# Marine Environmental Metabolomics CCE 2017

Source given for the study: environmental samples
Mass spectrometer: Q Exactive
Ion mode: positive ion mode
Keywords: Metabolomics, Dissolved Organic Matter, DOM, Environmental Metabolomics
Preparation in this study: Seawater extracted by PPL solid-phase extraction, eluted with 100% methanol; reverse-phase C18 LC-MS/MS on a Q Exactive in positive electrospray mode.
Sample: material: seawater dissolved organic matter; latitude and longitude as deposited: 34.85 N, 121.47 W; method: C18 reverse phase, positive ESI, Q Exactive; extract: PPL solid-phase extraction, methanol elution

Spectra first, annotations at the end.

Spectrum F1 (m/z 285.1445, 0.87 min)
data = [(195.113, 2, "C10H15N2O2+"), (197.092, 14, "C9H13N2O3+"), (224.116, 6, "C11H16N2O3+•"), (225.124, 7), (226.131, 4, "C11H18N2O3+•"), (239.103, 11, "C11H15N2O4+"), (239.139, 7), (252.111, 10), (270.121, 16, "C12H18N2O5+•"), (285.144, 100, "precursor")]
Spectrum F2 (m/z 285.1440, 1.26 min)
data = [(195.113, 3, "C10H15N2O2+"), (197.092, 27, "C9H13N2O3+"), (225.127, 2), (226.132, 14, "C11H18N2O3+•"), (239.104, 2), (241.082, 16, "C10H13N2O5+"), (267.097, 2), (267.134, 2, "C13H19N2O4+"), (270.121, 13, "C12H18N2O5+•"), (285.144, 100, "precursor")]
Spectrum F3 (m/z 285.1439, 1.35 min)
data = [(138.055, 2, "C7H8NO2+"), (195.113, 2, "C10H15N2O2+"), (197.092, 32, "C9H13N2O3+"), (226.131, 13, "C11H18N2O3+•"), (239.104, 3, "C11H15N2O4+"), (241.082, 17, "C10H13N2O5+"), (267.097, 2), (267.134, 2, "C13H19N2O4+"), (270.121, 15, "C12H18N2O5+•"), (285.144, 100, "precursor")]
Spectrum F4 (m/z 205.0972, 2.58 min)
data = [(118.065, 9, "C8H8N+"), (132.081, 4, "C9H10N+"), (144.081, 13, "C10H10N+"), (146.060, 77, "C9H8NO+"), (159.092, 8, "C10H11N2+"), (170.060, 4, "C11H8NO+"), (188.071, 100, "C11H10NO2+"), (205.098, 5, "precursor")]
Spectrum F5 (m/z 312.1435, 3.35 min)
data = [(80.050, 13, "C5H6N+"), (95.086, 17, "C7H11+"), (161.096, 24, "C11H13O+"), (175.112, 12, "C12H15O+"), (193.122, 22, "C12H17O2+"), (202.123, 13, "C13H16NO+"), (220.133, 21, "C13H18NO2+"), (248.128, 26, "C14H18NO3+"), (266.139, 95, "C14H20NO4+"), (312.144, 100, "precursor")]
Spectrum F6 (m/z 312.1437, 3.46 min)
data = [(161.097, 13, "C11H13O+"), (202.123, 30, "C13H16NO+"), (220.134, 20, "C13H18NO2+"), (230.118, 18, "C14H16NO2+"), (248.128, 80, "C14H18NO3+"), (266.139, 65, "C14H20NO4+"), (276.124, 21, "C15H18NO4+"), (294.098, 25), (294.134, 57, "C15H20NO5+"), (312.144, 100, "precursor")]
Spectrum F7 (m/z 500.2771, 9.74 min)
data = [(79.054, 26, "C6H7+"), (81.070, 24, "C6H9+"), (91.054, 28, "C7H7+"), (93.070, 27, "C7H9+"), (95.086, 23, "C7H11+"), (105.070, 19, "C8H9+"), (117.070, 20, "C9H9+"), (119.086, 23, "C9H11+"), (131.086, 26, "C10H11+"), (359.259, 100, "C23H35O3+")]
Spectrum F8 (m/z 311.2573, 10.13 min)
data = [(81.070, 34, "C6H9+"), (83.086, 29, "C6H11+"), (93.070, 16, "C7H9+"), (95.086, 33, "C7H11+"), (97.101, 19, "C7H13+"), (107.086, 15, "C8H11+"), (109.101, 14, "C8H13+"), (121.101, 21, "C9H13+"), (135.117, 21, "C10H15+"), (311.258, 100, "precursor")]
Spectrum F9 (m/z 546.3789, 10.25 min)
data = [(79.054, 4, "C6H7+"), (86.097, 3), (95.086, 3, "C7H11+"), (100.112, 3, "C6H14N+"), (104.107, 9), (105.070, 3, "C8H9+"), (144.102, 4, "C7H14NO2+"), (184.074, 19), (236.150, 10, "C10H22NO5+"), (546.379, 100, "precursor")]
Spectrum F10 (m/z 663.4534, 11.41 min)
data = [(251.046, 2), (327.078, 22), (383.141, 40, "C22H24O4P+"), (439.204, 60, "C26H32O4P+"), (495.266, 100, "C30H40O4P+"), (551.328, 65, "C34H48O4P+"), (607.392, 38, "C38H56O4P+"), (663.456, 8, "precursor")]
Spectrum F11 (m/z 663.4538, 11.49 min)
data = [(327.078, 19), (383.141, 35, "C22H24O4P+"), (439.203, 53, "C26H32O4P+"), (495.266, 100, "C30H40O4P+"), (551.329, 52, "C34H48O4P+"), (607.392, 29, "C38H56O4P+"), (663.455, 7, "precursor")]
Spectrum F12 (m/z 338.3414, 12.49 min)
data = [(81.070, 27, "C6H9+"), (83.086, 49, "C6H11+"), (95.086, 37, "C7H11+"), (97.101, 56, "C7H13+"), (111.117, 29, "C8H15+"), (121.101, 25, "C9H13+"), (135.117, 26, "C10H15+"), (303.304, 34, "C22H39+"), (321.315, 42, "C22H41O+"), (338.342, 100, "precursor")]
Spectrum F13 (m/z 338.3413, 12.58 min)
data = [(81.070, 28, "C6H9+"), (83.086, 49, "C6H11+"), (95.086, 35, "C7H11+"), (97.101, 46, "C7H13+"), (109.101, 28, "C8H13+"), (111.117, 27, "C8H15+"), (121.101, 26, "C9H13+"), (303.305, 36, "C22H39+"), (321.316, 41, "C22H41O+"), (338.341, 100, "precursor")]

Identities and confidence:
F1 (285.1445): Tentative: Palythene (C13H20N2O5, [M+H]+), CC=CNC1=C(OC)C(=NCC(=O)O)CC(O)(CO)C1, or a close isomer. Ambiguous: CCC=NC1=C(OC)C(=NCC(=O)O)CC(O)(CO)C1 fits too.
F2 (285.1440): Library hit: CCC=NC1=C(OC)C(=NCC(=O)O)CC(O)(CO)C1; C13H20N2O5; [M+H]+. Alternative with the same formula: Palythene (CC=CNC1=C(OC)C(=NCC(=O)O)CC(O)(CO)C1).
F3 (285.1439): C13H20N2O5, seen as [M+H]+. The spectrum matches Palythene, CC=CNC1=C(OC)C(=NCC(=O)O)CC(O)(CO)C1 (MSI level 2). The spectrum does not separate it from CCC=NC1=C(OC)C(=NCC(=O)O)CC(O)(CO)C1.
F4 (205.0972): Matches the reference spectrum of Tryptophan. Formula C11H12N2O2, ion [M+H]+, structure NC(Cc1c[nH]c2ccccc12)C(=O)O. Could also be O=C(O)CNCc1c[nH]c2ccccc12.
F5 (312.1435): C15H21NO6, seen as [M+H]+. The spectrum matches 3-Pyrrolidineacetic acid, 2-carboxy-4-[(1Z,3E,5R)-5-carboxy-1-methyl-1,3-hexadien-1-yl]-, (2S,3S,4S)-, CC(=CC=CC(C)C(=O)O)C1CNC(C(=O)O)C1CC(=O)O (MSI level 2). Isomers are not excluded.
F6 (312.1437): [M+H]+ of C15H21NO6. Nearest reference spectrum 3-Pyrrolidineacetic acid, 2-carboxy-4-[(1Z,3E,5R)-5-carboxy-1-methyl-1,3-hexadien-1-yl]-, (2S,3S,4S)-, CC(=CC=CC(C)C(=O)O)C1CNC(C(=O)O)C1CC(=O)O; the fit is partial, so an isomer is as likely.
F7 (500.2771): Level 3: LPE 20:5 | C25H42NO7P | [M+H]+.
F8 (311.2573): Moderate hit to S-Methoprene, C(C)(C=CCC(C)CCCC(C)(C)OC)=CC(=O)OC(C)C; C19H34O3 as [M+H]+. The formula is firmer than the structure. The spectrum does not separate it from COC(C)(C)CCCC(C)C=CC=C(C)CC(=O)OC(C)C.
F9 (546.3789): lyso-DGTS or lyso-DGTA betaine lipid; LDGTS 22:6; C32H51NO6; [M+H]+.
F10 (663.4534): Tris(2,4-di-tert-butylphenyl)phosphate, C42H63O4P, [M+H]+, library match (level 2). SMILES CC(C)(C)c1ccc(OP(=O)(Oc2ccc(C(C)(C)C)cc2C(C)(C)C)Oc2ccc(C(C)(C)C)cc2C(C)(C)C)c(C(C)(C)C)c1
F11 (663.4538): [M+H]+, C42H63O4P, CC(C)(C)c1ccc(OP(=O)(Oc2ccc(C(C)(C)C)cc2C(C)(C)C)Oc2ccc(C(C)(C)C)cc2C(C)(C)C)c(C(C)(C)C)c1, Tris(2,4-di-tert-butylphenyl)phosphate [level 2]
F12 (338.3414): C22H43NO, seen as [M+H]+: FA 22:1 amide. The chain is known only by its carbons and double bonds.
F13 (338.3413): Level 2: C22H43NO | [M+H]+ | NCCCCCCCCCCCCCCCC(=O)C1CCCCC1 Ambiguous: FA 22:1 amide fits too.
